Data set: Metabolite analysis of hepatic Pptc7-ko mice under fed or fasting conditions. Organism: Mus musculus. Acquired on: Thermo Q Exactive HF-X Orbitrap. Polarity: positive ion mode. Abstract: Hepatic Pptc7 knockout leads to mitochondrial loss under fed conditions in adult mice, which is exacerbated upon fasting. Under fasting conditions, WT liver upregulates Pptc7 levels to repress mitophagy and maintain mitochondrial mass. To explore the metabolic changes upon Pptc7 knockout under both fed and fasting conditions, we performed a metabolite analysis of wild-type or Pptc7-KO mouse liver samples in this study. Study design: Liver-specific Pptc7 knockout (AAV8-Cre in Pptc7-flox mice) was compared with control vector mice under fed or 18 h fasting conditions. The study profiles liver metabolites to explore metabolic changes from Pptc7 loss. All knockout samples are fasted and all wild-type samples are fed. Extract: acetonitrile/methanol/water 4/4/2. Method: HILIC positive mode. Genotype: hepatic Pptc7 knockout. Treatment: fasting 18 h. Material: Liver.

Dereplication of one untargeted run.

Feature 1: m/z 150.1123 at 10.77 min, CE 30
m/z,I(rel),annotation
56.0501,31,
61.0113,189,
72.0814,127,C4H10N+
85.0483,44,
88.0762,200,C4H10NO+
90.0918,1000,C4H12NO+
104.0532,57,
133.0317,37,
133.0573,104,
150.1123,118,C6H16NO3+ (precursor)
-> The ion is C6H16NO3+. Confidence 0.98.
Candidates for C6H15NO3 [M+H]+, with the chance of each: CC(NCCCO)C(O)O, p=0.18; something else, p=0.82

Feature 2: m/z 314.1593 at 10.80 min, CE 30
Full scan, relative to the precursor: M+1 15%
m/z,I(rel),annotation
60.0814,173,C3H10N+
79.0548,58,C6H7+
85.0289,1000,C4H5O2+
103.0393,96,C4H7O3+
107.0494,118,C7H7O+
125.0598,105,C7H9O2+
135.0440,108,C8H7O2+
144.1018,70,C7H14NO2+
209.0806,280,C11H13O4+
314.1593,571,C15H24NO6+ (precursor)
-> The ion is C15H24NO6+. Class: Fatty Acyls. Confidence 1.00.

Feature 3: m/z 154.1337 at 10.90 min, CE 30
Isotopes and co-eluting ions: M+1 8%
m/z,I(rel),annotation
60.0815,86,C3H10N+
95.0608,282,C5H7N2+
136.0481,9,
154.1339,1000,C8H16N3+ (precursor)
-> The ion is C8H16N3+. Possibly formed in the source. Confidence 1.00.

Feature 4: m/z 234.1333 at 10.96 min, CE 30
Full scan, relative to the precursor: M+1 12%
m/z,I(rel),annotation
84.0449,45,C4H6NO+
123.0554,405,
156.1018,50,C8H14NO2+
174.1124,1000,C8H16NO3+
234.1334,358,C10H20NO5+ (precursor)
-> C10H20NO5+; most likely C10H19NO5 as [M+H]+. No structure assigned. Confidence 0.94.

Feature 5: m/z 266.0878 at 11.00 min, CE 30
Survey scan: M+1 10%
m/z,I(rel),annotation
96.0811,131,C6H10N+
114.0916,110,
136.0617,1000,C5H6N5+
137.0649,63,
166.0608,50,C7H8N3O2+
204.1126,53,
222.1234,110,
250.1181,42,
-> C10H12N5O4+; most likely C10H11N5O4 as [M+H]+. No structure assigned. Class: Imidazopyrimidines. Confidence 0.96.
Candidates for C10H11N5O4 [M+H]+, with the chance of each: Adenosine dialdehyde, Nc1ncnc2c1ncn2C(C=O)OC(C=O)CO, p=0.47; 5'-dehydroadenosine, Nc1ncnc2c1ncn2C1OC(C=O)C(O)C1O, p=0.16; 5-(6-aminopurin-9-yl)-3-hydroxyoxolane-2-carboxylic acid, Nc1ncnc2c1ncn2C1CC(O)C(C(=O)O)O1, p=0.03; something else, p=0.34

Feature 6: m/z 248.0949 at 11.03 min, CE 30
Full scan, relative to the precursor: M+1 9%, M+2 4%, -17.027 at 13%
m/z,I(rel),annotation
83.0496,126,C5H7O+
107.0494,831,C7H7O+
125.0598,207,C7H9O2+
135.0440,603,C8H7O2+
136.0617,143,
137.0651,130,
143.0160,118,C6H7O2S+
153.0545,593,C8H9O3+
171.0650,956,C8H11O4+
231.0684,1000,C10H15O4S+
-> The ion is C10H18NO4S+. Confidence 0.99.

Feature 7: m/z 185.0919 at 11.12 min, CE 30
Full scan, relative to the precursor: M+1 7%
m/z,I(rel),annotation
98.0605,251,C5H8NO+
144.0656,1000,C6H10NO3+
-> The ion is C8H13N2O3+. Confidence 0.93.

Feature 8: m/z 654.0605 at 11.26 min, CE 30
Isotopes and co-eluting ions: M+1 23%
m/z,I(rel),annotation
97.0288,49,C5H5O2+
136.0618,1000,C5H6N5+
232.0826,52,
410.0255,75,
428.0361,76,
508.0025,96,
-> C16H27N5O17P3+; most likely C16H26N5O17P3 as [M+H]+. No structure assigned. Confidence 0.93.
Candidates for C16H26N5O17P3 [M+H]+, with the chance of each: COC1OC(COP(=O)(O)OP(=O)(O)OCC2OC(n3cnc4c(N)ncnc43)C(OP(=O)(O)O)C2O)C(O)C1O (in silico), p=0.09; CC1OC(OP(=O)(O)OP(=O)(O)OCC2OC(n3cnc4c(N)ncnc43)C(O)C2OP(=O)(O)O)C(O)C(O)C1O (in silico), p=0.05; CC1OC(OP(=O)(O)OP(=O)(O)OCC2OC(n3cnc4c(N)ncnc43)C(OP(=O)(O)O)C2O)C(O)C(O)C1O (in silico), p=0.05; something else, p=0.81

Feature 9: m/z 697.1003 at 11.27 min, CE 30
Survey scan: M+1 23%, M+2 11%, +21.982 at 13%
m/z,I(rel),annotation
97.0288,49,C5H5O2+
137.0458,1000,C5H5N4O+
-> The ion is C20H27N8O16P2+. Confidence 0.99.
Candidates for C10H13N4O8P [2M+H]+, with the chance of each: Inosine-5'-monophosphate, O=c1nc[nH]c2c1ncn2C1OC(COP(=O)(O)O)C(O)C1O, p=0.30; something else, p=0.70

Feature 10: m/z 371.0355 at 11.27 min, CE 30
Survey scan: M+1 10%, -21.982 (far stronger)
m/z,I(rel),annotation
119.0105,888,C5H4NaO2+
120.9663,1000,
159.0276,714,C5H4N4NaO+
161.9924,35,C2H6NNaO4P+
234.9976,287,C5H9NaO7P+
276.0239,30,C7H12NNaO7P+
371.0356,35,C10H13N4NaO8P+ (precursor)
-> Inosine-5'-monophosphate, C10H13N4O8P, [M+Na]+, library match (level 2). SMILES O=P(O)(O)OCC1OC(n2cnc3c(O)ncnc32)C(O)C1O No standard was run, so an isomer is possible.

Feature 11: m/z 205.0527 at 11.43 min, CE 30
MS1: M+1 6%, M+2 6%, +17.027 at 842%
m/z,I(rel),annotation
85.0289,1000,C4H5O2+
86.0322,56,
99.0444,193,C5H7O2+
127.0390,214,C6H7O3+
145.0495,993,C6H9O4+
-> Level 4: C8H13O4S+.

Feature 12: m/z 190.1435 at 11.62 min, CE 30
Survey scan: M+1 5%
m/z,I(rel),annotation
60.0814,31,C3H10N+
85.0653,37,C5H9O+
130.1227,5,C7H16NO+
144.1382,74,C8H18NO+
190.1437,1000,C9H20NO3+ (precursor)
-> The ion is C9H20NO3+. Confidence 1.00.

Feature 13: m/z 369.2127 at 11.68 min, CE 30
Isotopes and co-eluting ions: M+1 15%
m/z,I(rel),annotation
58.0658,19,C3H8N+
128.1070,16,C7H14NO+
183.9810,11,
241.1545,244,C12H21N2O3+
324.1915,37,C16H26N3O4+
352.1864,107,C17H26N3O5+
369.2130,1000,C17H29N4O5+ (precursor)
-> Tentative composition C17H29N4O5+. Confidence 0.59.

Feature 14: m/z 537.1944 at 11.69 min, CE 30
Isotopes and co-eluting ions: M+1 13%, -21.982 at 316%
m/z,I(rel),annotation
86.0969,68,C5H12N+
104.1073,545,C5H14NO+
221.0184,778,
280.0918,1000,C8H20NNaO6P+
-> The ion is C16H40N2NaO12P2+. Class: Glycerophospholipids. Confidence 0.97.

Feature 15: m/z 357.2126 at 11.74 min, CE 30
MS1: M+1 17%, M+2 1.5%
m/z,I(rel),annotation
101.0714,25,C4H9N2O+
124.0759,24,C7H10NO+
142.0863,64,C7H12NO2+
152.0706,77,C8H10NO2+
170.0811,51,C8H12NO3+
187.1077,32,C8H15N2O3+
229.1547,267,C11H21N2O3+
298.1396,94,C13H20N3O5+
340.1866,114,C16H26N3O5+
357.2132,1000,C16H29N4O5+ (precursor)
-> Tentative composition C16H29N4O5+. Class: Carboxylic acids and derivatives. Confidence 0.87.

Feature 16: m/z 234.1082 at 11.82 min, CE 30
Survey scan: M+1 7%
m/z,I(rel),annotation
74.0718,114,
102.0666,1000,C3H8N3O+
123.0553,60,C6H7N2O+
127.0502,71,C5H7N2O2+
133.0495,34,
234.1080,60,C8H16N3O5+ (precursor)
-> C8H16N3O5+; most likely C8H15N3O5 as [M+H]+. No structure assigned. Confidence 0.92.

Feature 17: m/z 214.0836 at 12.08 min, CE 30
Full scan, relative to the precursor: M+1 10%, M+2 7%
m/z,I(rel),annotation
98.0603,53,C5H8NO+
99.0442,49,C5H7O2+
116.0707,167,C5H10NO2+
155.0103,1000,C5H8KO3+
214.0836,527,C8H17KNO3+ (precursor)
-> The ion is C8H17KNO3+. Another ion of the same compound would help confirm this. Confidence 0.93.

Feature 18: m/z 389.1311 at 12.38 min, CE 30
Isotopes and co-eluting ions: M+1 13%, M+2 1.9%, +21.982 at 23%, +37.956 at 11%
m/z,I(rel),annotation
84.0813,175,C5H10N+
110.0603,68,C6H8NO+
128.0707,535,C6H10NO2+
130.0863,223,C6H12NO2+
147.1127,126,C6H15N2O2+
225.1232,1000,C11H17N2O3+
255.1336,91,
273.1441,240,
371.1207,72,C12H24N2O9P+
389.1316,77,C12H26N2O10P+ (precursor)
-> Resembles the [M+H]+ spectrum of fructosyl-lysine (NC(CCCCNCC(=O)C(O)C(O)C(O)CO)C(=O)O, m/z 309.1656); the precursor differs by +HO3P. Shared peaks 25, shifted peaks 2. Likely C12H25N2O10P, observed as [M+H]+. Treat the relationship as a lead only.

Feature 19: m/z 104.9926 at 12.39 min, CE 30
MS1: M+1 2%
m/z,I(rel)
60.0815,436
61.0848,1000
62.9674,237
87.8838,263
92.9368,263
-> Unassigned.

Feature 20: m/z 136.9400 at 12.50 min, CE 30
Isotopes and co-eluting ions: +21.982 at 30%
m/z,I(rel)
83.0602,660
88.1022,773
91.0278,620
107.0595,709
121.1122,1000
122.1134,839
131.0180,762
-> Unassigned.

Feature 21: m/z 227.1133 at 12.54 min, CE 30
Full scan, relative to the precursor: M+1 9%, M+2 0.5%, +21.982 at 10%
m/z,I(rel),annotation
110.0715,948,C5H8N3+ histidine immonium
122.0713,147,C6H8N3+
152.0816,117,C7H10N3O+
156.0766,1000,C6H10N3O2+ (*NC(Cc1c[nH]cn1)C(=O)O)
164.0816,276,C8H10N3O+
180.0764,133,C8H10N3O2+
181.1081,300,C8H13N4O+
192.0764,86,C9H10N3O2+
210.0870,602,C9H12N3O3+
227.1135,146,C9H15N4O3+ (precursor)
-> Level 2: Carnosine | C9H14N4O3 | [M+H]+ | NCCC(=O)NC(Cc1c[nH]cn1)C(=O)O

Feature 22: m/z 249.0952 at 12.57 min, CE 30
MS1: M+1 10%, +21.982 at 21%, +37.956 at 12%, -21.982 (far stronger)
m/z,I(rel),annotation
112.0371,1000,C3H7NNaO2+
132.0531,84,C5H7N3Na+
160.0479,182,C6H7N3NaO+
178.0584,271,C6H9N3NaO2+
232.0689,189,C9H11N3NaO3+
249.0954,798,C9H14N4NaO3+ (precursor)
-> C9H14N4NaO3+; most likely C9H14N4O3 as [M+Na]+. No structure assigned. Confidence 0.97.
Candidates for C9H14N4O3 [M+Na]+, with the chance of each: Carnosine, NCCC(=O)NC(Cc1cnc[nH]1)C(=O)O, p=0.25; something else, p=0.75

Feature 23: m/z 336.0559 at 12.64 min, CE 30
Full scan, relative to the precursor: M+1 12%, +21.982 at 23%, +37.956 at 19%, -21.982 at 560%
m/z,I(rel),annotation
119.0104,370,C5H4NaO2+
120.9662,547,
124.0481,488,C3H7N3NaO+
166.0585,345,C5H9N3NaO2+
192.9870,474,C3H7NaO6P+
234.9974,431,C5H9NaO7P+
238.0794,251,C8H13N3NaO4+
239.0634,264,C8H12N2NaO5+
319.0296,1000,C8H13N2NaO8P+
336.0561,422,C8H16N3NaO8P+ (precursor)
-> C8H16N3NaO8P+; most likely C8H16N3O8P as [M+Na]+. No structure assigned. Confidence 0.95.
Candidates for C8H16N3O8P [M+Na]+, with the chance of each: Phosphoribosylformylglycineamidine, NC(CNC=O)=NC1OC(COP(=O)(O)O)C(O)C1O, p=0.40; phosphoribosylformylglycinamidine, N=C(N)CN(C=O)C1OC(COP(=O)(O)O)C(O)C1O, p=0.06; N=C(N)CC(=O)NC1OC(COP(=O)(O)O)C(O)C1O (in silico), p=0.04; something else, p=0.50

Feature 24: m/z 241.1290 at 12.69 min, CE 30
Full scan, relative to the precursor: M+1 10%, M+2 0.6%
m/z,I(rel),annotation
109.0762,330,C6H9N2+
126.1026,186,C6H12N3+
153.0656,112,C7H9N2O2+ (*C(Cc1cncn1C)C(=O)O)
168.1129,86,C8H14N3O+
170.0922,429,C7H12N3O2+
180.1129,81,C9H14N3O+
197.1394,131,C9H17N4O+
212.1026,62,C9H14N3O3+
224.1026,131,C10H14N3O3+
241.1292,1000,C10H17N4O3+ (precursor)
-> Anserine, C10H16N4O3, [M+H]+, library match (level 2). SMILES Cn1cncc1CC(N=C(O)CCN)C(=O)O Regioisomers cannot be ruled out by MS2.

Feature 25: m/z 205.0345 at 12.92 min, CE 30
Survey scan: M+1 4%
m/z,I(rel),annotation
84.0812,638,
85.0289,33,
120.9662,1000,H3NaO4P+
130.0862,634,
142.0860,81,
161.9924,43,C2H6NNaO4P+
164.0080,537,C2H8NNaO4P+
-> The ion is C4H11N2NaO4P+. Another ion of the same compound would help confirm this. Confidence 0.97.

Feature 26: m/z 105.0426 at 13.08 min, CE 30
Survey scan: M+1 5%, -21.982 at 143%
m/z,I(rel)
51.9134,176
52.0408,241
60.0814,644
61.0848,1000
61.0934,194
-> Unknown.

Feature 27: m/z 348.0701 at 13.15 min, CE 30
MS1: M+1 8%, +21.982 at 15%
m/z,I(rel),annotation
97.0288,52,C5H5O2+
136.0618,1000,C5H6N5+
-> 3'-AMP, Nc1ncnc2c1ncn2C1OC(CO)C(OP(=O)(O)O)C1O or a close isomer (C10H14N5O7P, [M+H]+). Confidence 0.92.
Candidates for C10H14N5O7P [M+H]+, with the chance of each: 2'-Adenylic acid, Nc1ncnc2c1ncn2C1OC(CO)C(O)C1OP(=O)(O)O, p=0.30; 3'-AMP, Nc1ncnc2c1ncn2C1OC(CO)C(OP(=O)(O)O)C1O, p=0.22; adenosine 5'-monophosphate, Nc1ncnc2c1ncn2C1OC(COP(=O)(O)O)C(O)C1O, p=0.03; something else, p=0.45

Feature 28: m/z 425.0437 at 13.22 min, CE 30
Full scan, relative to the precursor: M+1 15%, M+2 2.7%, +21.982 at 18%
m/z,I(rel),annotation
122.0715,1000,C6H8N3+
126.0373,105,C6H8NS+
224.0139,66,
303.9801,154,C6H12NO7P2S+
-> The ion is C12H19N4O7P2S+. Confidence 1.00.
Candidates for C12H18N4O7P2S [M+H]+, with the chance of each: Thiamine pyrophosphate, Cc1ncc(C[n+]2csc(CCOP(=O)([O-])OP(=O)(O)O)c2C)c(N)n1, p=0.30; something else, p=0.70

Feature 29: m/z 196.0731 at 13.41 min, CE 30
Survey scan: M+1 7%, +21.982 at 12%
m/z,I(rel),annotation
98.0968,1000,C6H12N+
196.0732,157,C6H15NO4P+ (precursor)
-> The ion is C6H15NO4P+. Class: Organic phosphoric acids and derivatives. Confidence 0.97.

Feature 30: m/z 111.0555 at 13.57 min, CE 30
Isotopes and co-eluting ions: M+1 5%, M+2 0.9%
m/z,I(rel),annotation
56.0501,20,C3H6N+
70.0657,102,
82.0531,281,
83.0609,427,C4H7N2+
84.0643,44,
93.0451,16,
94.0485,39,
94.0656,25,
111.0555,1000,C5H7N2O+ (precursor)
-> C5H7N2O+; most likely C5H6N2O as [M+H]+. No structure assigned. Confidence 0.95.
Candidates for C5H6N2O [M+H]+, with the chance of each: Imidazole-4-acetaldehyde, O=CCc1c[nH]cn1, p=0.47; something else, p=0.53

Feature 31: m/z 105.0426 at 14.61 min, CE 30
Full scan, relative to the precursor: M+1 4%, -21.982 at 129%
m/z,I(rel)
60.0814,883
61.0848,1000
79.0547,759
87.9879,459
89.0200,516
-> Unknown.

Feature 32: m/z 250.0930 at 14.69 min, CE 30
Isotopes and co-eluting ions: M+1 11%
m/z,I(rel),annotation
97.0288,290,C5H5O2+
136.0617,164,C5H6N5+
232.0826,11,
250.0932,1000,C10H12N5O3+ (precursor)
-> The ion is C10H12N5O3+. Possibly formed in the source. Confidence 0.99.

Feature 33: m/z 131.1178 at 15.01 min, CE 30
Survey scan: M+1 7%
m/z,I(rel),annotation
56.0501,22,C3H6N+
58.0657,13,C3H8N+
70.0657,45,C4H8N+
84.0686,13,
84.0813,42,C5H10N+
87.0920,13,
88.0761,135,C4H10NO+
113.1074,32,C6H13N2+
129.1021,27,
131.1179,1000,C6H15N2O+ (precursor)
-> Neutral formula C6H14N2O ([M+H]+); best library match 1-Piperazineethanol, SMILES OCCN1CCNCC1.
